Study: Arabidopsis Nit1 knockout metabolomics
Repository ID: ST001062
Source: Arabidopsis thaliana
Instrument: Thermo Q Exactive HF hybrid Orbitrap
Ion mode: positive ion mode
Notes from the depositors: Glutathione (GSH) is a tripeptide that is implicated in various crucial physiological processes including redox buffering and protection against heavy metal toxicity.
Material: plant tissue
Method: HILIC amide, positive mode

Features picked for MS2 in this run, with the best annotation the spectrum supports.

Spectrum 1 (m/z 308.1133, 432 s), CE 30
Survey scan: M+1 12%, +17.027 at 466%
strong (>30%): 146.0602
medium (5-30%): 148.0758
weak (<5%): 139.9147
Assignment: Main product ions: 148.0758 C9H10NO+, 146.0602 C9H8NO+. Composition C15H18NO6+; not identified further.

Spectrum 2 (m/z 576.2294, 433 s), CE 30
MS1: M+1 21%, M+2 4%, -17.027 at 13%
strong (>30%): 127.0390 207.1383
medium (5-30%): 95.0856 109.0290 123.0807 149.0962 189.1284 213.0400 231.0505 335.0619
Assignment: Assigned ions: 207.1383 C13H19O2+, 127.0390 C6H7O3+. C25H38NO14+; most likely C25H34O14 as [M+NH4]+. No structure assigned.

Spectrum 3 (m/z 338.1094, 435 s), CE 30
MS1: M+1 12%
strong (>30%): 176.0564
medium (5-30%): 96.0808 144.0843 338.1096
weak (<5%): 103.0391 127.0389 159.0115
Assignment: Composition C13H24NO5S2+; not identified further.

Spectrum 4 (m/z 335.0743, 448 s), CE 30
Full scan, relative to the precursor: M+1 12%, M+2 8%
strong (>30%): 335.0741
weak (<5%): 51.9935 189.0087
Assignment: C11H20KO9+; most likely C11H20O9 as [M+K]+. No structure assigned. Another ion of the same compound would help confirm this.

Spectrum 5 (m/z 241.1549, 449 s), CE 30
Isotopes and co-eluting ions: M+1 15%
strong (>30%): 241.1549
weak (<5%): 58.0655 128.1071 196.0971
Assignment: Fragments: 196.0971 C10H14NO3+, 128.1071 C7H14NO+, 58.0655 C3H8N+. Composition C12H21N2O3+; not identified further.

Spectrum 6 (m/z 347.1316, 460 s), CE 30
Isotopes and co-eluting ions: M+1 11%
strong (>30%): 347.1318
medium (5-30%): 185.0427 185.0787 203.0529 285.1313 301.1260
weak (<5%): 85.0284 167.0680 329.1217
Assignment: Fragments: 301.1260 C12H22NaO7+, 285.1313 C12H22NaO6+, 203.0529 C6H12NaO6+, 185.0787 C7H14NaO4+, 185.0427 C6H10NaO5+, 167.0680 C7H12NaO3+. C13H24NaO9+; most likely C13H24O9 as [M+Na]+. No structure assigned.
Ranked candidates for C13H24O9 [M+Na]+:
O=C(O)C(O)CCCCCOC1OC(CO)C(O)C(O)C1O (in silico) (11%)
something else (89%)

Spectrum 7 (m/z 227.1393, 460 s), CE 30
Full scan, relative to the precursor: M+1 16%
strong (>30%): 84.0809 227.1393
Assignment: C11H19N2O3+; most likely C11H18N2O3 as [M+H]+. No structure assigned. Likely class: Carboxylic acids and derivatives.
Ranked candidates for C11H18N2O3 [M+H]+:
1-(piperidine-2-carbonyl)pyrrolidine-2-carboxylic acid, O=C(O)C1CCCN1C(=O)C1CCCCN1 (39%)
something else (61%)

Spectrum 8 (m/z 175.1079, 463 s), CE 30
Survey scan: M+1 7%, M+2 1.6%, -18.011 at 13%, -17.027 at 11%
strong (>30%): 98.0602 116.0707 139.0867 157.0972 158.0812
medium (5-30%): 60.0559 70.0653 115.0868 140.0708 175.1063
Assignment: Peaks explained: 158.0812 C7H12NO3+, 116.0707 C5H10NO2+, 98.0602 C5H8NO+. C7H15N2O3+; most likely C7H14N2O3 as [M+H]+. No structure assigned. Likely class: Carboxylic acids and derivatives.

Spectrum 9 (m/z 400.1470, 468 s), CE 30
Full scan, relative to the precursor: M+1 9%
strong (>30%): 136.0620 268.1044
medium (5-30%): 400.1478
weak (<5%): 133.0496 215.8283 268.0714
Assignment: Assigned ions: 268.1044 C10H14N5O4+, 136.0620 C5H6N5+. C15H22N5O8+; most likely C15H21N5O8 as [M+H]+. No structure assigned.
Ranked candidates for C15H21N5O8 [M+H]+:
OCC1OC(Nc2ncnc3c2ncn3C2OC(CO)C(O)C2O)C(O)C1O (17%)
Nc1ncnc2c1ncn2C1OC(COC2OC(CO)C(O)C2O)C(O)C1O (4%)
something else (79%)

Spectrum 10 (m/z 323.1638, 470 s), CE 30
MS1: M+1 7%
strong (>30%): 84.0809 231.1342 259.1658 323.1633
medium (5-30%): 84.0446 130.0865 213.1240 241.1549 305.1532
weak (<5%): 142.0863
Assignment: Fragment formulas: 259.1658 C12H23N2O4+, 84.0809 C5H10N+. Ion formula probably C13H27N2O5S+. Likely class: Carboxylic acids and derivatives.

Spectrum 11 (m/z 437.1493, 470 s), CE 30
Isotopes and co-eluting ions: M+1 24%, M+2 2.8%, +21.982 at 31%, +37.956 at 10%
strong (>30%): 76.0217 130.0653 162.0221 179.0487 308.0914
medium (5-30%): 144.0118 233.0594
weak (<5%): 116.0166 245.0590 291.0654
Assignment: Level 2: C19H24N4O6S | [M+H]+ | O=C(O)CNC(=O)C(CS)NC(=O)CCC(NCc1c[nH]c2ccccc12)C(=O)O

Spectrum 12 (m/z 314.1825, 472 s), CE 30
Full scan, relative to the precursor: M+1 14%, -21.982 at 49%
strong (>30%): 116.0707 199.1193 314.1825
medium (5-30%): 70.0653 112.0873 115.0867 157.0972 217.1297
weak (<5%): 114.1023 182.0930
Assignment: Assigned ions: 199.1193 C8H15N4O2+, 116.0707 C5H10NO2+. C13H24N5O4+; most likely C13H23N5O4 as [M+H]+. No structure assigned.
Ranked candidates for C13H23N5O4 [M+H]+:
CC(=O)NC(CCCNC(=N)N)C(=O)N1CCCC1C(=O)O (in silico) (21%)
something else (79%)
